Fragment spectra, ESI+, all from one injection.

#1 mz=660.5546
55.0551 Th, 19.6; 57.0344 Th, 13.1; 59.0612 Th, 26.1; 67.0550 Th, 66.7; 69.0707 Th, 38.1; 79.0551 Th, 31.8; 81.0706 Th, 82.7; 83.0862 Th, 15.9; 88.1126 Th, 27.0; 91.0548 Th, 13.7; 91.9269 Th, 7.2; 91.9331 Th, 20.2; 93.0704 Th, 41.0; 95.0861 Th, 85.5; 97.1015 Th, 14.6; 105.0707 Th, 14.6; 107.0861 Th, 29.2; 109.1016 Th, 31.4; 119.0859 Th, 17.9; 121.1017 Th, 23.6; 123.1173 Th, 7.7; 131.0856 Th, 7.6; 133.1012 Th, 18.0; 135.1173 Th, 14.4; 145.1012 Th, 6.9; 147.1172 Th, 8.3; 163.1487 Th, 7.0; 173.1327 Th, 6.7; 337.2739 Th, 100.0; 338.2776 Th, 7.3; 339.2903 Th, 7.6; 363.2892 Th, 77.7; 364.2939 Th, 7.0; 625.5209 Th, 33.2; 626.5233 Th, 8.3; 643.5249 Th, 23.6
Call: The ion is C41H74NO5+. Observed at 13.3 min.
Assigned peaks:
  625.5209 C41H69O4+
  363.2892 C23H39O3+
  339.2903 C21H39O3+
  337.2739 C21H37O3+
  173.1327 C13H17+
  163.1487 C12H19+
  147.1172 C11H15+
  145.1012 C11H13+
  135.1173 C10H15+
  133.1012 C10H13+
  131.0856 C10H11+
  123.1173 C9H15+
  121.1017 C9H13+
  119.0859 C9H11+
  109.1016 C8H13+
  107.0861 C8H11+
  105.0707 C8H9+
  97.1015 C7H13+
  95.0861 C7H11+
  93.0704 C7H9+
  91.0548 C7H7+
  83.0862 C6H11+
  81.0706 C6H9+
  79.0551 C6H7+
  69.0707 C5H9+
  67.0550 C5H7+
  57.0344 C3H5O+
  55.0551 C4H7+

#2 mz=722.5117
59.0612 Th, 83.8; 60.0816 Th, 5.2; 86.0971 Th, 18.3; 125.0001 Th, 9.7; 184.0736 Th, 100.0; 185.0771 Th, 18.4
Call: Precursor ion composition C41H73NO7P+; no structure assigned. Observed at 13.3 min.
Assigned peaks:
  184.0736 C5H15NO4P+
  125.0001 C2H6O4P+
  86.0971 C5H12N+
  60.0816 C3H10N+

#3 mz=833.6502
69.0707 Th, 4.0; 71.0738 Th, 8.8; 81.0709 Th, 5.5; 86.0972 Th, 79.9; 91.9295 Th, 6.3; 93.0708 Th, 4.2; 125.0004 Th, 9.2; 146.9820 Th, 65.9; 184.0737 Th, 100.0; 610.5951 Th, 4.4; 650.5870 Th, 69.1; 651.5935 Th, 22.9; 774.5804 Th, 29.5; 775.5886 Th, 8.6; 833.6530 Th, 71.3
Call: The ion is C47H91N2NaO6P+. Likely class: Sphingolipids. Observed at 13.4 min.
Assigned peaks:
  833.6530 C47H91N2NaO6P+ precursor
  774.5804 C44H82NNaO6P+
  93.0708 C7H9+
  86.0972 C5H12N+
  81.0709 C6H9+
  69.0707 C5H9+

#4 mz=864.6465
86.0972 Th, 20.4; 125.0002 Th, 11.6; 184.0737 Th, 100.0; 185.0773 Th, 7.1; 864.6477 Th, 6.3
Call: Likely formula C50H90NO8P ([M+H]+, ion C50H91NO8P+). Observed at 13.3 min.
Assigned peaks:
  864.6477 C50H91NO8P+ precursor
  184.0737 C5H15NO4P+
  125.0002 C2H6O4P+
  86.0972 C5H12N+

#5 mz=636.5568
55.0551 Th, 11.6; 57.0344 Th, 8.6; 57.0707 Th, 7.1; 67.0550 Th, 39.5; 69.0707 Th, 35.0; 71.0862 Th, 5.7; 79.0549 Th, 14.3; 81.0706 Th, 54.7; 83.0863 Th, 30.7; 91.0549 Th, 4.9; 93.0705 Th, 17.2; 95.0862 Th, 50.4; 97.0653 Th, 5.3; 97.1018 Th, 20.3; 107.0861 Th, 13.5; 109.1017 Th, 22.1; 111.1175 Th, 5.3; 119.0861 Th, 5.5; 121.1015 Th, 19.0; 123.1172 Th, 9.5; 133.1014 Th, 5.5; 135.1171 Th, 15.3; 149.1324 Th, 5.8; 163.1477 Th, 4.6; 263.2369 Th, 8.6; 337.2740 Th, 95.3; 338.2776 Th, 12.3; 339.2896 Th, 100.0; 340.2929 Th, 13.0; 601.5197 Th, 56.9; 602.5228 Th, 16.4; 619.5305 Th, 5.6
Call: [M+NH4]+ of DG 18:1_18:2, C39H70O5 (rule-based lipid annotation). Observed at 13.6 min.
Assigned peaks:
  619.5305 C39H71O5+
  601.5197 C39H69O4+
  339.2896 C21H39O3+
  337.2740 C21H37O3+
  263.2369 C18H31O+
  163.1477 C12H19+
  149.1324 C11H17+
  135.1171 C10H15+
  133.1014 C10H13+
  123.1172 C9H15+
  121.1015 C9H13+
  119.0861 C9H11+
  111.1175 C8H15+
  109.1017 C8H13+
  107.0861 C8H11+
  97.1018 C7H13+
  97.0653 C6H9O+
  95.0862 C7H11+
  93.0705 C7H9+
  91.0549 C7H7+
  83.0863 C6H11+
  81.0706 C6H9+
  79.0549 C6H7+
  71.0862 C5H11+
  69.0707 C5H9+
  67.0550 C5H7+
  57.0707 C4H9+
  57.0344 C3H5O+
  55.0551 C4H7+

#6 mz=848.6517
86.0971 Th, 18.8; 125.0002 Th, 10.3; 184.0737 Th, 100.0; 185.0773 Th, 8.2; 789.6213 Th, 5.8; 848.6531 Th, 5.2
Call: Level 3: PC O-42:6 | C50H90NO7P | [M+H]+. Only the total of carbons and double bonds is known. Observed at 13.4 min.
Assigned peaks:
  848.6531 C50H91NO7P+ precursor
  789.6213 C48H86O6P+
  184.0737 C5H15NO4P+
  125.0002 C2H6O4P+
  86.0971 C5H12N+

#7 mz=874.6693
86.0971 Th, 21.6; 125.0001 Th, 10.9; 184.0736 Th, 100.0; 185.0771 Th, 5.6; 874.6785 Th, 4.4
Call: Level 3: PC O-44:7 | C52H92NO7P | [M+H]+. Only the total of carbons and double bonds is known. Observed at 13.4 min.
Assigned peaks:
  874.6785 C52H93NO7P+ precursor
  184.0736 C5H15NO4P+
  125.0001 C2H6O4P+
  86.0971 C5H12N+

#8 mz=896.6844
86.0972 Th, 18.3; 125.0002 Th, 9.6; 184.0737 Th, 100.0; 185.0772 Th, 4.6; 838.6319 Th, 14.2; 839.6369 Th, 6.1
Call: Unassigned. Observed at 13.4 min.

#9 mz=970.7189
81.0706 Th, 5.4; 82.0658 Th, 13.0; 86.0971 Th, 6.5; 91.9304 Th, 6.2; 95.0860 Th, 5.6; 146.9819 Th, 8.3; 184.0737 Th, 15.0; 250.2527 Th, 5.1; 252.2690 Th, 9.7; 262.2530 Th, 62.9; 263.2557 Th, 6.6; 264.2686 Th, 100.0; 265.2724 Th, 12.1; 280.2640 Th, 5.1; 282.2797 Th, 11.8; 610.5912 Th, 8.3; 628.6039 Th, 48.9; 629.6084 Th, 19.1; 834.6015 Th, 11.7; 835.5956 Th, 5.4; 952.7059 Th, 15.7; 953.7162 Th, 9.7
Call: Likely formula C54H99NO13 ([M+H]+, ion C54H100NO13+). Observed at 13.3 min.
Assigned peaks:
  952.7059 C54H98NO12+
  834.6015 C44H84NO13+
  628.6039 C42H78NO2+
  282.2797 C18H36NO+
  280.2640 C18H34NO+
  264.2686 C18H34N+
  262.2530 C18H32N+
  252.2690 C17H34N+
  250.2527 C17H32N+
  95.0860 C7H11+
  86.0971 C5H12N+
  82.0658 C5H8N+
  81.0706 C6H9+

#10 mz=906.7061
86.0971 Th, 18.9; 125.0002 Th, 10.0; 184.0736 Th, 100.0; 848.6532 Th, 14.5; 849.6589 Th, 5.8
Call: Not annotated. Observed at 13.3 min.

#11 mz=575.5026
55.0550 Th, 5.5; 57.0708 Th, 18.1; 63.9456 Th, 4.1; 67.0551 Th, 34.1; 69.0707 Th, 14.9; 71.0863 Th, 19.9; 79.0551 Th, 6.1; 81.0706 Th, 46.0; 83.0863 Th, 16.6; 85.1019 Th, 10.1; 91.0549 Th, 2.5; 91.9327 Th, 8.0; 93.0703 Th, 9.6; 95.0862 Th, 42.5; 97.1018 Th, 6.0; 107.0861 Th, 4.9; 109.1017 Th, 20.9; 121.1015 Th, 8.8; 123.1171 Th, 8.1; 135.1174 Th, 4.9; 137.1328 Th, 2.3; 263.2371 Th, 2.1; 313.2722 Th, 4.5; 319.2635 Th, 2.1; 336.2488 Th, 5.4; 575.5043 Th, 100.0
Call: The ion is C37H67O4+. Likely class: Glycerolipids. Observed at 13.5 min.
Assigned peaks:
  575.5043 C37H67O4+ precursor
  319.2635 C21H35O2+
  263.2371 C18H31O+
  137.1328 C10H17+
  135.1174 C10H15+
  123.1171 C9H15+
  121.1015 C9H13+
  109.1017 C8H13+
  107.0861 C8H11+
  97.1018 C7H13+
  95.0862 C7H11+
  93.0703 C7H9+
  91.0549 C7H7+
  85.1019 C6H13+
  83.0863 C6H11+
  81.0706 C6H9+
  79.0551 C6H7+
  71.0863 C5H11+
  69.0707 C5H9+
  67.0551 C5H7+
  57.0708 C4H9+
  55.0550 C4H7+

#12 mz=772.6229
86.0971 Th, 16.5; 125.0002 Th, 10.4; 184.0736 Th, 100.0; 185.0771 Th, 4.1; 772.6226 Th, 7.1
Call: Level 3: PC O-36:2 | C44H86NO7P | [M+H]+. Sum composition; the individual chains are not resolved. Observed at 13.4 min.
Assigned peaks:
  772.6226 C44H87NO7P+ precursor
  184.0736 C5H15NO4P+
  125.0002 C2H6O4P+
  86.0971 C5H12N+

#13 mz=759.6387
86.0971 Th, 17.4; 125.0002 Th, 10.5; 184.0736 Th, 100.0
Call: SM 38:1;O2, C43H87N2O6P, [M+H]+; sphingomyelin by its class-specific fragments. Observed at 13.4 min.
Assigned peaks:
  184.0736 C5H15NO4P+
  125.0002 C2H6O4P+
  86.0971 C5H12N+

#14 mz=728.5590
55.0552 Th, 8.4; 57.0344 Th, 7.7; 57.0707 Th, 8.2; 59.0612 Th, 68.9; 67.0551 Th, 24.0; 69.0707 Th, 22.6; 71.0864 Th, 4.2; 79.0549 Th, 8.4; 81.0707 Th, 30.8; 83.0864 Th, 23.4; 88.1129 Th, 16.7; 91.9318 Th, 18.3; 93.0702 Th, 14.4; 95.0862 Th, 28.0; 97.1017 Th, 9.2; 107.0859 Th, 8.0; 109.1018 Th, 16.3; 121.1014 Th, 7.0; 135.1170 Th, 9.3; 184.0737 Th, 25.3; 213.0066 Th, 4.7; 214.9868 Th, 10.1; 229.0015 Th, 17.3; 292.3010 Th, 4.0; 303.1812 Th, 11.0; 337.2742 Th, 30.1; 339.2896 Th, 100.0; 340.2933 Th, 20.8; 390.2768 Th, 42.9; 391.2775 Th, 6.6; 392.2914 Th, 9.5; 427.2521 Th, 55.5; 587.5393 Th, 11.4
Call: The ion is C41H79NO7P+. Observed at 13.3 min.
Assigned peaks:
  587.5393 C39H71O3+
  392.2914 C20H43NO4P+
  390.2768 C20H41NO4P+
  339.2896 C21H39O3+
  337.2742 C21H37O3+
  292.3010 C20H38N+
  184.0737 C5H15NO4P+
  135.1170 C10H15+
  121.1014 C9H13+
  109.1018 C8H13+
  107.0859 C8H11+
  97.1017 C7H13+
  95.0862 C7H11+
  93.0702 C7H9+
  88.1129 C5H14N+
  83.0864 C6H11+
  81.0707 C6H9+
  79.0549 C6H7+
  71.0864 C5H11+
  69.0707 C5H9+
  67.0551 C5H7+
  57.0707 C4H9+
  57.0344 C3H5O+
  55.0552 C4H7+

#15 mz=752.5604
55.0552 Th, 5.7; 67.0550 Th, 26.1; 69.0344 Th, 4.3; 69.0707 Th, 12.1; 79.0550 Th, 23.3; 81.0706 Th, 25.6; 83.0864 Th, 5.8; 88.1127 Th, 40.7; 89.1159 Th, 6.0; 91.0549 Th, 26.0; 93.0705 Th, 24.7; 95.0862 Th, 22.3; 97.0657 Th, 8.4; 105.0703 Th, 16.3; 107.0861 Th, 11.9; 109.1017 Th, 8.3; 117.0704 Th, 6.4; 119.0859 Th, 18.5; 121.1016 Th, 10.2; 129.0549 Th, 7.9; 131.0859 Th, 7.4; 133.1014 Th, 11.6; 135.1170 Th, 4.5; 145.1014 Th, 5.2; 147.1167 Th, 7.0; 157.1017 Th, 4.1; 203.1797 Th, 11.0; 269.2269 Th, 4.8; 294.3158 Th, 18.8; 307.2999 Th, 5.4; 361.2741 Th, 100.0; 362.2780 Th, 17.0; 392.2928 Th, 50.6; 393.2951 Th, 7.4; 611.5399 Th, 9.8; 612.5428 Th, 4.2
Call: Level 3: C43H78NO7P | [M+H]+ | PE O-38:5 or isomer. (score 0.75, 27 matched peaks). Observed at 13.3 min.
Assigned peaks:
  392.2928 C20H43NO4P+
  361.2741 C23H37O3+
  294.3158 C20H40N+
  269.2269 C20H29+
  203.1797 C15H23+
  157.1017 C12H13+
  147.1167 C11H15+
  145.1014 C11H13+
  135.1170 C10H15+
  133.1014 C10H13+
  131.0859 C10H11+
  129.0549 C6H9O3+
  121.1016 C9H13+
  119.0859 C9H11+
  117.0704 C9H9+
  109.1017 C8H13+
  107.0861 C8H11+
  105.0703 C8H9+
  97.0657 C6H9O+
  95.0862 C7H11+
  93.0705 C7H9+
  91.0549 C7H7+

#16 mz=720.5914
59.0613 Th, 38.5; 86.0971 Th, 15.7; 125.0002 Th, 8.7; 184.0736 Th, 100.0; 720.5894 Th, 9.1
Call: Level 3: PC O-32:0 | C40H82NO7P | [M+H]+. Observed at 13.6 min.
Assigned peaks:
  720.5894 C40H83NO7P+ precursor
  184.0736 C5H15NO4P+
  125.0002 C2H6O4P+
  86.0971 C5H12N+

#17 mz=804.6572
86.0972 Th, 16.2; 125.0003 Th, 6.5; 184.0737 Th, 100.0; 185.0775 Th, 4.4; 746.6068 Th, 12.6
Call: Unassigned. Observed at 13.4 min.

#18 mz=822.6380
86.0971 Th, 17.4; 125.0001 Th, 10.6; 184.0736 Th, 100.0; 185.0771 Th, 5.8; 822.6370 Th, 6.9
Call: [M+H]+ of PC O-40:5, C48H88NO7P (rule-based lipid annotation). Only the total of carbons and double bonds is known. Observed at 13.4 min.
Assigned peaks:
  822.6370 C48H89NO7P+ precursor
  184.0736 C5H15NO4P+
  125.0001 C2H6O4P+
  86.0971 C5H12N+

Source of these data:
Species: Homo sapiens
Acquired on: Q-Exactive
Preparation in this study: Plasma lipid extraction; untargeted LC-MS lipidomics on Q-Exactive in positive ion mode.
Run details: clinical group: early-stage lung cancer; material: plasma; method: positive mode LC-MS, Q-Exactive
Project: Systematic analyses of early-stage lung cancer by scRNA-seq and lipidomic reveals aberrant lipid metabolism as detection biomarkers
